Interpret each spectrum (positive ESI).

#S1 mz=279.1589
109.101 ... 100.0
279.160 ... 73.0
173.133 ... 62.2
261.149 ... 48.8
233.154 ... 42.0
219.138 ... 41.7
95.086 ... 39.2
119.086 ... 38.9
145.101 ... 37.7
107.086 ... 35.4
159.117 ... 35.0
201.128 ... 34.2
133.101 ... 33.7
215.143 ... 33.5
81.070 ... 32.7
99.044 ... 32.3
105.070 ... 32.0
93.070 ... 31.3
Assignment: Composition C16H23O4+; not identified further. Estimated probability 1.00. tR 2.8 min.
Peaks:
81.070: C6H9+
93.070: C7H9+
95.086: C7H11+
99.044: C5H7O2+
105.070: C8H9+
107.086: C8H11+
109.101: C8H13+
119.086: C9H11+
201.128: C14H17O+ (C2H6O3 lost)
215.143: C15H19O+ (CH2O2 + H2O lost)
219.138: C14H19O2+ (C2H4O2 lost)
233.154: C15H21O2+ (CH2O2 lost)
261.149: C16H21O3+ (H2O lost)
279.160: precursor

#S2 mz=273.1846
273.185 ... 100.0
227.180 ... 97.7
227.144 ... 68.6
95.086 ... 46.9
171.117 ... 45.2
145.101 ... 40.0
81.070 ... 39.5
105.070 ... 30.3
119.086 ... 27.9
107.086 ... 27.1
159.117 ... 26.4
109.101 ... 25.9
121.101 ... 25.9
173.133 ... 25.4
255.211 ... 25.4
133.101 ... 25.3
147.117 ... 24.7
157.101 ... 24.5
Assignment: Composition C18H25O2+; not identified further. Estimated probability 1.00. tR 3.0 min.
Peaks:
81.070: C6H9+
95.086: C7H11+
105.070: C8H9+
107.086: C8H11+
109.101: C8H13+
119.086: C9H11+
157.101: C12H13+
171.117: C13H15+
227.144: C16H19O+ (C2H6O lost)
227.180: C17H23+ (CH2O2 lost)
273.185: precursor

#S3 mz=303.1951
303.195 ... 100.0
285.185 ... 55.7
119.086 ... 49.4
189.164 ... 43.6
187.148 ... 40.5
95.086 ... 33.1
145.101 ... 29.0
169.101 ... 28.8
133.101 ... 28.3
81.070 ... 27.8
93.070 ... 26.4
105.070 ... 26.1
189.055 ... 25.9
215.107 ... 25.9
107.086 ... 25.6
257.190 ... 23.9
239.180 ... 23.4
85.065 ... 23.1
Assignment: Composition C19H27O3+; not identified further. Estimated probability 1.00. tR 3.1 min.
Peaks:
81.070: C6H9+
85.065: C5H9O+
93.070: C7H9+
95.086: C7H11+
105.070: C8H9+
107.086: C8H11+
119.086: C9H11+
169.101: C13H13+
187.148: C14H19+
189.055: C11H9O3+
189.164: C14H21+
215.107: C14H15O2+ (C5H12O lost)
239.180: C18H23+ (CH2O2 + H2O lost)
257.190: C18H25O+ (CH2O2 lost)
285.185: C19H25O2+ (H2O lost)
303.195: precursor

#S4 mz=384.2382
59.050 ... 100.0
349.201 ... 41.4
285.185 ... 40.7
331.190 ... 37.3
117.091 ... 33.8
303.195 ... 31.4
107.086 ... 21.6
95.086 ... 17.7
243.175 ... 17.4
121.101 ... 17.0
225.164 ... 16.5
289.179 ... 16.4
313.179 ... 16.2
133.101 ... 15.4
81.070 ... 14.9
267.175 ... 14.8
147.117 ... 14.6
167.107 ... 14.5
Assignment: C20H34NO6+; most likely C20H30O6 as [M+NH4]+. No structure assigned. Estimated probability 0.93. tR 2.7 min.
Peaks:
59.050: C3H7O+
81.070: C6H9+
95.086: C7H11+
107.086: C8H11+
117.091: C6H13O2+
167.107: C10H15O2+
225.164: C17H21+
243.175: C17H23O+
267.175: C19H23O+
285.185: C19H25O2+ (CH9NO4 lost)
289.179: C18H25O3+ (C2H9NO3 lost)
303.195: C19H27O3+ (CH7NO3 lost)
313.179: C20H25O3+ (H9NO3 lost)
331.190: C20H27O4+ (2 H2O + NH3 lost)
349.201: C20H29O5+ (H2O + NH3 lost)

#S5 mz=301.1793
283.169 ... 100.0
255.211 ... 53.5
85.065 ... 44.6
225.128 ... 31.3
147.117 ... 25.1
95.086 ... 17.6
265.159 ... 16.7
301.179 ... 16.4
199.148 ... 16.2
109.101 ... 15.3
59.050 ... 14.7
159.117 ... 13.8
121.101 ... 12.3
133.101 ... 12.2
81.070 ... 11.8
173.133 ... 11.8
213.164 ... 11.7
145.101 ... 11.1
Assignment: Composition C19H25O3+; not identified further. This ion alone may not settle the call. Estimated probability 0.96. tR 2.9 min.
Peaks:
59.050: C3H7O+
81.070: C6H9+
85.065: C5H9O+
95.086: C7H11+
109.101: C8H13+
199.148: C15H19+
213.164: C16H21+ (C3H4O3 lost)
225.128: C16H17O+ (C3H8O2 lost)
265.159: C19H21O+ (2 H2O lost)
283.169: C19H23O2+ (H2O lost)
301.179: precursor

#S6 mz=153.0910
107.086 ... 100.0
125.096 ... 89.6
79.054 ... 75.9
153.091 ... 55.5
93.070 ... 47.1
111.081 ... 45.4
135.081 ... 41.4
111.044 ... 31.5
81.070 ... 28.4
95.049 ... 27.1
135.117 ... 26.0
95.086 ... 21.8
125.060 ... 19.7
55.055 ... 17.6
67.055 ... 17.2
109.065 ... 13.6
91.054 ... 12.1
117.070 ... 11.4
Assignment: Composition C9H13O2+; not identified further. May be an in-source fragment. Estimated probability 1.00. tR 2.9 min.
Peaks:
55.055: C4H7+ (C5H6O2 lost)
67.055: C5H7+ (C4H6O2 lost)
79.054: C6H7+ (C3H6O2 lost)
81.070: C6H9+ (C3H4O2 lost)
91.054: C7H7+ (C2H6O2 lost)
93.070: C7H9+ (C2H4O2 lost)
95.049: C6H7O+ (C3H6O lost)
95.086: C7H11+ (C2H2O2 lost)
107.086: C8H11+ (CH2O2 lost)
109.065: C7H9O+ (C2H4O lost)
111.044: C6H7O2+ (C3H6 lost)
111.081: C7H11O+ (C2H2O lost)
117.070: C9H9+ (2 H2O lost)
125.060: C7H9O2+ (C2H4 lost)
125.096: C8H13O+ (CO lost)
135.081: C9H11O+ (H2O lost)
153.091: precursor

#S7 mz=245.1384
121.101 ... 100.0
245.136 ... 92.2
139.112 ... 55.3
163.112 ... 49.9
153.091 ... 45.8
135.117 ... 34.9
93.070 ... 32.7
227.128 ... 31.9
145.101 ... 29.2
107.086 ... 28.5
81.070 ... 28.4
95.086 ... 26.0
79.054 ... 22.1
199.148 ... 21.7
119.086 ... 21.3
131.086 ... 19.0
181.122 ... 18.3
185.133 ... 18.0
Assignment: Unassigned. tR 3.0 min.

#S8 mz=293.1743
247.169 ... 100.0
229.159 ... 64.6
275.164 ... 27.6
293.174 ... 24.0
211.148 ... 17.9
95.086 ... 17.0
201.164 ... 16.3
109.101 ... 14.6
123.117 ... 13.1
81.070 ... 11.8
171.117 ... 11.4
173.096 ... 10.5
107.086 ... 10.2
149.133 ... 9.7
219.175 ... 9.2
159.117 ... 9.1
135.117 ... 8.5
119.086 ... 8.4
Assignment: Composition C17H25O4+; not identified further. Estimated probability 1.00. tR 2.8 min.
Peaks:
81.070: C6H9+
95.086: C7H11+
107.086: C8H11+
109.101: C8H13+
119.086: C9H11+
149.133: C11H17+
171.117: C13H15+
173.096: C12H13O+
201.164: C15H21+ (C2H4O4 lost)
211.148: C16H19+ (CH6O4 lost)
219.175: C15H23O+ (C2H2O3 lost)
229.159: C16H21O+ (CH2O2 + H2O lost)
247.169: C16H23O2+ (CH2O2 lost)
275.164: C17H23O3+ (H2O lost)
293.174: precursor

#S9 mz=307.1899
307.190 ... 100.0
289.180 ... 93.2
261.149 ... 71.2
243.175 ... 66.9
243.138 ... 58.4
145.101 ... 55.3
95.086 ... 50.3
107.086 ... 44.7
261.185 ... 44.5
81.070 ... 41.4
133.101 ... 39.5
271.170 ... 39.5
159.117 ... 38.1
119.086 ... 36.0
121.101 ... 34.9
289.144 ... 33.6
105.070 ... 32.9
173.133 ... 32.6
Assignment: Level 3: related to the [M+H]+ ion of Burrodin, C=C1C(=O)OC2CC(C)C3C(O)CC(=O)C3(C)CC12, with +C3H6 (+42.0470 Da). So [M+H]+ of C18H26O4. Treat the relationship as a lead only. tR 2.7 min.
Peaks:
81.070: C6H9+
95.086: C7H11+
105.070: C8H9+
107.086: C8H11+
119.086: C9H11+
243.175: C17H23O+ (CH2O2 + H2O lost)
261.185: C17H25O2+ (CH2O2 lost)
271.170: C18H23O2+ (2 H2O lost)
289.180: C18H25O3+ (H2O lost)
307.190: precursor

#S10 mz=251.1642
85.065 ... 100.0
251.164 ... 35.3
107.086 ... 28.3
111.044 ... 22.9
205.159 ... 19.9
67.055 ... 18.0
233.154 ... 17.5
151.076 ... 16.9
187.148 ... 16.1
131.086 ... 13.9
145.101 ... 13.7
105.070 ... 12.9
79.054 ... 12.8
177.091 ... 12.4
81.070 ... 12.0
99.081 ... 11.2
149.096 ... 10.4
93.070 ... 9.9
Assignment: Composition C15H23O3+; not identified further. Estimated probability 1.00. tR 2.7 min.
Peaks:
67.055: C5H7+
79.054: C6H7+
81.070: C6H9+
85.065: C5H9O+
93.070: C7H9+
99.081: C6H11O+
105.070: C8H9+
107.086: C8H11+
111.044: C6H7O2+
151.076: C9H11O2+
177.091: C11H13O2+ (C4H10O lost)
187.148: C14H19+ (CH2O2 + H2O lost)
205.159: C14H21O+ (CH2O2 lost)
233.154: C15H21O2+ (H2O lost)
251.164: precursor

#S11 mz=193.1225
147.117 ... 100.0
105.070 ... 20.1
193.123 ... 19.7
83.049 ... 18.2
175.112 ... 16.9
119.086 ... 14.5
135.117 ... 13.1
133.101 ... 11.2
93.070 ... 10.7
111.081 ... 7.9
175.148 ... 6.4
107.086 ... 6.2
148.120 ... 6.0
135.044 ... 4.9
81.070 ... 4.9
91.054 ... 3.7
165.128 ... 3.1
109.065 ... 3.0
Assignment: Composition C12H17O2+; not identified further. Estimated probability 1.00. tR 2.9 min.
Peaks:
81.070: C6H9+
83.049: C5H7O+
93.070: C7H9+
105.070: C8H9+ (C4H8O2 lost)
107.086: C8H11+ (C4H6O2 lost)
111.081: C7H11O+ (C5H6O lost)
119.086: C9H11+ (C3H6O2 lost)
135.044: C8H7O2+ (C4H10 lost)
175.112: C12H15O+ (H2O lost)
193.123: precursor

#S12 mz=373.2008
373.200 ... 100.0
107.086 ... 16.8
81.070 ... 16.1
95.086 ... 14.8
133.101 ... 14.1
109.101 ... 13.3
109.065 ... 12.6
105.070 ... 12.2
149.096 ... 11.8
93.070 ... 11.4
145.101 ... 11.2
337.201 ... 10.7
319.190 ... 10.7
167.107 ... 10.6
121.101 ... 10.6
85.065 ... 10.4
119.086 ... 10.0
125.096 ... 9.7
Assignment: Composition C22H29O5+; not identified further. Estimated probability 0.94. tR 2.8 min.
Peaks:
81.070: C6H9+
85.065: C5H9O+
93.070: C7H9+
95.086: C7H11+
105.070: C8H9+
107.086: C8H11+
109.065: C7H9O+
109.101: C8H13+
119.086: C9H11+
125.096: C8H13O+
167.107: C10H15O2+
319.190: C19H27O4+ (C3H2O lost)
373.200: precursor

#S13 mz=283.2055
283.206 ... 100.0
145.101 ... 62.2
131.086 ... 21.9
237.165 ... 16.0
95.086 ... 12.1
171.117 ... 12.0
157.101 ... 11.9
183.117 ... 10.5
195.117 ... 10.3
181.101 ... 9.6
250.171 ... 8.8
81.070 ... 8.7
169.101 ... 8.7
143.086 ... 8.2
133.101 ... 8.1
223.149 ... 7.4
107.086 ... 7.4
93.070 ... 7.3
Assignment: Composition C20H27O+; not identified further. Estimated probability 1.00. tR 3.0 min.
Peaks:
81.070: C6H9+
93.070: C7H9+
95.086: C7H11+
107.086: C8H11+
143.086: C11H11+
157.101: C12H13+
169.101: C13H13+
171.117: C13H15+
181.101: C14H13+
183.117: C14H15+
195.117: C15H15+ (C5H12O lost)
223.149: C17H19+ (C3H8O lost)
237.165: C18H21+ (C2H6O lost)
250.171: C19H22+•
283.206: precursor

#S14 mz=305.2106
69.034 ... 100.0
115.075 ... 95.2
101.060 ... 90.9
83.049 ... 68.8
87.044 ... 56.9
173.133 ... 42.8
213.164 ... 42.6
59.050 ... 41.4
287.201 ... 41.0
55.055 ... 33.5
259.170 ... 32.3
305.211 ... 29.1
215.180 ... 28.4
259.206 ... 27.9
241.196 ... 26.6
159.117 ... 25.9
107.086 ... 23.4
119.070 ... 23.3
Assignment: Composition C19H29O3+; not identified further. Estimated probability 0.99. tR 2.9 min.
Peaks:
55.055: C4H7+
59.050: C3H7O+
69.034: C4H5O+
83.049: C5H7O+
87.044: C4H7O2+
101.060: C5H9O2+
107.086: C8H11+
115.075: C6H11O2+
119.070: C5H11O3+
213.164: C16H21+ (C3H8O3 lost)
215.180: C16H23+ (C3H6O3 lost)
241.196: C18H25+ (CH2O2 + H2O lost)
259.170: C17H23O2+ (C2H6O lost)
259.206: C18H27O+ (CH2O2 lost)
287.201: C19H27O2+ (H2O lost)
305.211: precursor

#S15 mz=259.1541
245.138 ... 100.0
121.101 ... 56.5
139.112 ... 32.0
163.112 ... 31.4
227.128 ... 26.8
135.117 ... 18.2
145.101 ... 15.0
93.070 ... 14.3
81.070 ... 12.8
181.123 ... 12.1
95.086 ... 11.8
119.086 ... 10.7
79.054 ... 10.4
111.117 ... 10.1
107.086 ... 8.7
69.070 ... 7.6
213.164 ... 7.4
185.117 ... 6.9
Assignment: C13H23O5+; most likely C13H22O5 as [M+H]+. No structure assigned. Estimated probability 0.95. tR 3.0 min.
Peaks:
69.070: C5H9+
79.054: C6H7+
81.070: C6H9+
93.070: C7H9+
95.086: C7H11+
107.086: C8H11+
111.117: C8H15+
119.086: C9H11+
139.112: C9H15O+
163.112: C11H15O+ (C2H8O4 lost)
181.123: C11H17O2+ (C2H6O3 lost)
185.117: C10H17O3+ (C3H6O2 lost)
227.128: C12H19O4+ (CH4O lost)
245.138: C12H21O5+ (CH2 lost)

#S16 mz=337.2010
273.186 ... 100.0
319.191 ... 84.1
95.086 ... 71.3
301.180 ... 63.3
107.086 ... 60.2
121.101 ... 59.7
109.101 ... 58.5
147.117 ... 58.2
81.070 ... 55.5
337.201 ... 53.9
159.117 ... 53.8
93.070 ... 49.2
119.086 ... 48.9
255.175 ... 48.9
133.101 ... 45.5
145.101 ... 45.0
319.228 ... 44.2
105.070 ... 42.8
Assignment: C19H29O5+; most likely C19H28O5 as [M+H]+. No structure assigned. Estimated probability 0.82. tR 3.0 min.
Peaks:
81.070: C6H9+
93.070: C7H9+
95.086: C7H11+
105.070: C8H9+
107.086: C8H11+
109.101: C8H13+
119.086: C9H11+
255.175: C18H23O+ (CH6O4 lost)
273.186: C18H25O2+ (CH2O2 + H2O lost)
301.180: C19H25O3+ (2 H2O lost)
319.191: C19H27O4+ (H2O lost)
337.201: precursor

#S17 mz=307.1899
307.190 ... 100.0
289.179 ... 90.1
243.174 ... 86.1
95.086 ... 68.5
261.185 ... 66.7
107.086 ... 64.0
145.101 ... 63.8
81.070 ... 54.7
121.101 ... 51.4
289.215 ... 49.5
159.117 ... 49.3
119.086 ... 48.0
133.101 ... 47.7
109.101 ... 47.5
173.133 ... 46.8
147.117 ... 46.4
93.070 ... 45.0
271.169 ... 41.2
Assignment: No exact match. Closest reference: alprostadil, CCCCCC(O)C=CC1C(O)CC(=O)C1CCCCCCC(=O)O ([M+H-H2O]+ 337.2373), shifted by -30.0470 (-C2H6). Ion formula C18H27O4+. The link is tentative. tR 2.9 min.
Peaks:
81.070: C6H9+
93.070: C7H9+
95.086: C7H11+
107.086: C8H11+
109.101: C8H13+
119.086: C9H11+
243.174: C17H23O+ (CH2O2 + H2O lost)
261.185: C17H25O2+ (CH2O2 lost)
271.169: C18H23O2+ (2 H2O lost)
289.179: C18H25O3+ (H2O lost)
307.190: precursor

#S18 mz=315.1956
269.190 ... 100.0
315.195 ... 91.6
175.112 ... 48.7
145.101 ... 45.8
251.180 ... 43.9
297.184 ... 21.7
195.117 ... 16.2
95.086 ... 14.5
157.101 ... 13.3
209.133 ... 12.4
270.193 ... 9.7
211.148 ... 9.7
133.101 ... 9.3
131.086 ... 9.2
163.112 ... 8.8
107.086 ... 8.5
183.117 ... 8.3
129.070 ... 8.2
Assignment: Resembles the [M+H-H2O]+ spectrum of 7-hydroxy-1,4a-dimethyl-9-oxo-7-propan-2-yl-2,3,4,4b,5,6,10,10a-octahydrophenanthrene-1-carboxylic acid (CC(C)C1(O)C=C2C(=O)CC3C(C)(C(=O)O)CCCC3(C)C2CC1, m/z 317.2111); the precursor differs by -H2. Ion formula C20H27O3+. The scaffold is a hypothesis. tR 2.8 min.
Peaks:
95.086: C7H11+
107.086: C8H11+
157.101: C12H13+
163.112: C11H15O+
175.112: C12H15O+
195.117: C15H15+
209.133: C16H17+
211.148: C16H19+
251.180: C19H23+ (CH2O2 + H2O lost)
269.190: C19H25O+ (CH2O2 lost)
297.184: C20H25O2+ (H2O lost)
315.195: precursor

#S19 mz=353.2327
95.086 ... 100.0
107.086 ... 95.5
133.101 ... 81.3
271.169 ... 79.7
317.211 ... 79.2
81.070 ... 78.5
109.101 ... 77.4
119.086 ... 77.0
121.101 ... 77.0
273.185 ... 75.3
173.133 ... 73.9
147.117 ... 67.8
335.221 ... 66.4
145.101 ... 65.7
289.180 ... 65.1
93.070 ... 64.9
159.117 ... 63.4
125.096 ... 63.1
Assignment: C20H33O5+; most likely C20H32O5 as [M+H]+. No structure assigned. Estimated probability 0.80. tR 3.0 min.
Peaks:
81.070: C6H9+
93.070: C7H9+
95.086: C7H11+
107.086: C8H11+
109.101: C8H13+
119.086: C9H11+
125.096: C8H13O+
271.169: C18H23O2+ (C2H10O3 lost)
273.185: C18H25O2+ (C2H8O3 lost)
289.180: C18H25O3+ (C2H8O2 lost)
317.211: C20H29O3+ (2 H2O lost)
335.221: C20H31O4+ (H2O lost)

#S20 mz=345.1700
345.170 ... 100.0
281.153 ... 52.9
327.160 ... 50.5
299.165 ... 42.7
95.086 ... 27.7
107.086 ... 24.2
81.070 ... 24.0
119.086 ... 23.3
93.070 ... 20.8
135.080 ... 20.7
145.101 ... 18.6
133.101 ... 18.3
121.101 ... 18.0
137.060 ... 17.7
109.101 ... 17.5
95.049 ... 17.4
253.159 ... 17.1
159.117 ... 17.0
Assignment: Composition C20H25O5+; not identified further. Estimated probability 1.00. tR 2.7 min.
Peaks:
81.070: C6H9+
93.070: C7H9+
95.049: C6H7O+
95.086: C7H11+
107.086: C8H11+
109.101: C8H13+
119.086: C9H11+
135.080: C9H11O+
137.060: C8H9O2+
253.159: C18H21O+ (C2H4O4 lost)
281.153: C19H21O2+ (CH2O2 + H2O lost)
299.165: C19H23O3+ (CH2O2 lost)
327.160: C20H23O4+ (H2O lost)
345.170: precursor

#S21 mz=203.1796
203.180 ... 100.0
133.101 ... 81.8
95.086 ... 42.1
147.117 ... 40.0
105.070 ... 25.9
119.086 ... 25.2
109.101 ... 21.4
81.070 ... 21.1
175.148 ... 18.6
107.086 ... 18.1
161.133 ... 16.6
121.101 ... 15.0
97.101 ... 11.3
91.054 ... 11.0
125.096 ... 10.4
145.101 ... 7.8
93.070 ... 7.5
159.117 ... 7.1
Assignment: Composition C15H23+; not identified further. Estimated probability 1.00. tR 2.9 min.
Peaks:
81.070: C6H9+
91.054: C7H7+
93.070: C7H9+
95.086: C7H11+
97.101: C7H13+
105.070: C8H9+ (C7H14 lost)
107.086: C8H11+ (C7H12 lost)
109.101: C8H13+ (C7H10 lost)
119.086: C9H11+ (C6H12 lost)
161.133: C12H17+ (C3H6 lost)
175.148: C13H19+ (C2H4 lost)
203.180: precursor

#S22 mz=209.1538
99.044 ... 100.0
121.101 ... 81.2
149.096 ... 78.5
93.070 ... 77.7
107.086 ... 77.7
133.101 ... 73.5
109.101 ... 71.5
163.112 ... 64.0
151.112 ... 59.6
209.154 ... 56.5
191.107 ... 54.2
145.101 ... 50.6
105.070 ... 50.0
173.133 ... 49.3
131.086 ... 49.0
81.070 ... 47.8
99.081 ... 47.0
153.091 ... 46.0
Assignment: Composition C13H21O2+; not identified further. Estimated probability 1.00. tR 2.6 min.
Peaks:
81.070: C6H9+
93.070: C7H9+
99.044: C5H7O2+
99.081: C6H11O+
105.070: C8H9+
107.086: C8H11+
109.101: C8H13+
151.112: C10H15O+ (C3H6O lost)
153.091: C9H13O2+ (C4H8 lost)
163.112: C11H15O+ (C2H6O lost)
209.154: precursor

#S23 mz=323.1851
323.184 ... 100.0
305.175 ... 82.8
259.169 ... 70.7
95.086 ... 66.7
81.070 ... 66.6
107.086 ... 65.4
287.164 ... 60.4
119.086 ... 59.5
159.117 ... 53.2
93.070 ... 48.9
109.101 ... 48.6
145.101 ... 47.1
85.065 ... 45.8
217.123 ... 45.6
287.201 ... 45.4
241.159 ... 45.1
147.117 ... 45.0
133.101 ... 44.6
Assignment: C18H27O5+; most likely C18H26O5 as [M+H]+. No structure assigned. Estimated probability 0.88. tR 2.6 min.
Peaks:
81.070: C6H9+
85.065: C5H9O+
93.070: C7H9+
95.086: C7H11+
107.086: C8H11+
109.101: C8H13+
119.086: C9H11+
217.123: C14H17O2+
241.159: C17H21O+ (CH6O4 lost)
259.169: C17H23O2+ (CH2O2 + H2O lost)
287.164: C18H23O3+ (2 H2O lost)
305.175: C18H25O4+ (H2O lost)
323.184: precursor

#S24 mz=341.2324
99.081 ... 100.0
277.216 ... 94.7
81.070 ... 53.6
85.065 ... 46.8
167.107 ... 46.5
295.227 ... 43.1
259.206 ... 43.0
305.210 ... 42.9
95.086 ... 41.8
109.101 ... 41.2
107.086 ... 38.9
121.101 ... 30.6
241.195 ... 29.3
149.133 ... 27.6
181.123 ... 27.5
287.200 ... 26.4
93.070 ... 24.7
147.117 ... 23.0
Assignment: Composition C19H33O5+; not identified further. Estimated probability 0.97. tR 3.0 min.
Peaks:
81.070: C6H9+
85.065: C5H9O+
93.070: C7H9+
95.086: C7H11+
99.081: C6H11O+
107.086: C8H11+
109.101: C8H13+
149.133: C11H17+
167.107: C10H15O2+
181.123: C11H17O2+
241.195: C18H25+
259.206: C18H27O+ (CH6O4 lost)
277.216: C18H29O2+ (CH2O2 + H2O lost)
287.200: C19H27O2+ (3 H2O lost)
295.227: C18H31O3+ (CH2O2 lost)
305.210: C19H29O3+ (2 H2O lost)

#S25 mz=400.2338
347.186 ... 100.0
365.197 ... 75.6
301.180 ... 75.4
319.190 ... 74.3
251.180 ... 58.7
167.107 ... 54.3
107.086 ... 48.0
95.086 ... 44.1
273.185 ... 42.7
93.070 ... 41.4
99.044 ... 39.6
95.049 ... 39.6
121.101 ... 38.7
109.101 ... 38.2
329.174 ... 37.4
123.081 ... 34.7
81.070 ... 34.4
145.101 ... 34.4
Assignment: C20H34NO7+; most likely C20H30O7 as [M+NH4]+. No structure assigned. Estimated probability 0.96. tR 2.7 min.
Peaks:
81.070: C6H9+
93.070: C7H9+
95.049: C6H7O+
95.086: C7H11+
99.044: C5H7O2+
107.086: C8H11+
109.101: C8H13+
123.081: C8H11O+
167.107: C10H15O2+
251.180: C19H23+
273.185: C18H25O2+
301.180: C19H25O3+ (CH9NO4 lost)
319.190: C19H27O4+ (CH7NO3 lost)
329.174: C20H25O4+ (H9NO3 lost)
347.186: C20H27O5+ (2 H2O + NH3 lost)
365.197: C20H29O6+ (H2O + NH3 lost)

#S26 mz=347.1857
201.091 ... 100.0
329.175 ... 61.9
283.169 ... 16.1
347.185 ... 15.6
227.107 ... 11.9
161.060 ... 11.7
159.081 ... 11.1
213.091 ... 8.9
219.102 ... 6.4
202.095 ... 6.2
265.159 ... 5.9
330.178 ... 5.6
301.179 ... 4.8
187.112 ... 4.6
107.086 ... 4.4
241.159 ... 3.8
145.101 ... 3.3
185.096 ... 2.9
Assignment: Composition C20H27O5+; not identified further. Likely class: Prenol lipids. Estimated probability 1.00. tR 2.8 min.
Peaks:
107.086: C8H11+
159.081: C11H11O+
161.060: C10H9O2+
187.112: C13H15O+
201.091: C13H13O2+
213.091: C14H13O2+
219.102: C13H15O3+
227.107: C15H15O2+
265.159: C19H21O+ (CH6O4 lost)
283.169: C19H23O2+ (CH2O2 + H2O lost)
301.179: C19H25O3+ (CH2O2 lost)
329.175: C20H25O4+ (H2O lost)
347.185: precursor

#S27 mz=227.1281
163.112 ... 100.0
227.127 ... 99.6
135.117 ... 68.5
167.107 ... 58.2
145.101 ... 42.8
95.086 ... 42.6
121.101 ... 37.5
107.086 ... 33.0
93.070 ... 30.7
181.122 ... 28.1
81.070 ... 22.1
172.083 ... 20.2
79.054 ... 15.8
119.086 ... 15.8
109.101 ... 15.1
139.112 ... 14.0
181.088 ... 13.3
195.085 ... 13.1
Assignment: Composition C12H19O4+; not identified further. Estimated probability 1.00. tR 2.8 min.
Peaks:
79.054: C6H7+
81.070: C6H9+
93.070: C7H9+
95.086: C7H11+
107.086: C8H11+
109.101: C8H13+
119.086: C9H11+
139.112: C9H15O+ (C3H4O3 lost)
163.112: C11H15O+ (CH2O2 + H2O lost)
167.107: C10H15O2+ (C2H4O2 lost)
181.122: C11H17O2+ (CH2O2 lost)
227.127: precursor

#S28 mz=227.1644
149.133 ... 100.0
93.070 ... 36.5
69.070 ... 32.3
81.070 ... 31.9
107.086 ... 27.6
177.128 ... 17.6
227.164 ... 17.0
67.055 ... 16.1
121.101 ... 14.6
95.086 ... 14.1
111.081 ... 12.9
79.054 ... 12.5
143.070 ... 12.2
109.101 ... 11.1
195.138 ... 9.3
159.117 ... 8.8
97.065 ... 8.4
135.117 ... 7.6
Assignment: Level 3: related to the [M+H-H2O]+ ion of Dodecanedioic acid, O=C(O)CCCCCCCCCCC(=O)O, with +CH2 (+14.0157 Da). That gives C13H23O3+. The link is tentative. tR 2.8 min.
Peaks:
67.055: C5H7+
69.070: C5H9+
79.054: C6H7+
81.070: C6H9+
93.070: C7H9+
95.086: C7H11+
97.065: C6H9O+
107.086: C8H11+
109.101: C8H13+
111.081: C7H11O+
149.133: C11H17+ (C2H6O3 lost)
227.164: precursor

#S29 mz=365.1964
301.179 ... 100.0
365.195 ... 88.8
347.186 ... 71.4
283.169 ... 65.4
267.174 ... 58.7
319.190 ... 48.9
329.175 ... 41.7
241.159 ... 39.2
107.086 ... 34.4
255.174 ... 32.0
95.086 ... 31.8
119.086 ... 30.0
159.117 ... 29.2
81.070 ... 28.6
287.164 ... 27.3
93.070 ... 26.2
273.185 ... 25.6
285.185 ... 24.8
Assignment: Composition C20H29O6+; not identified further. Estimated probability 1.00. tR 2.7 min.
Peaks:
81.070: C6H9+
93.070: C7H9+
95.086: C7H11+
107.086: C8H11+
119.086: C9H11+
241.159: C17H21O+
255.174: C18H23O+
267.174: C19H23O+ (CH6O5 lost)
273.185: C18H25O2+ (C2H4O4 lost)
283.169: C19H23O2+ (CH6O4 lost)
285.185: C19H25O2+ (CH4O4 lost)
287.164: C18H23O3+ (C2H6O3 lost)
301.179: C19H25O3+ (CH2O2 + H2O lost)
319.190: C19H27O4+ (CH2O2 lost)
329.175: C20H25O4+ (2 H2O lost)
347.186: C20H27O5+ (H2O lost)
365.195: precursor

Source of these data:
Source given for the study: environmental samples
Mass spectrometer: Q Exactive
Study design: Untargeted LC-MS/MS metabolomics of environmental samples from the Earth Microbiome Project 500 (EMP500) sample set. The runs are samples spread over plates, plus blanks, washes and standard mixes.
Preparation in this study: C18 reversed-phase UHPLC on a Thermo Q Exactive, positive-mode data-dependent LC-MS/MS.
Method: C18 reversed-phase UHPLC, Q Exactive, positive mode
Data set: EMP 500 Metabolomics
Repository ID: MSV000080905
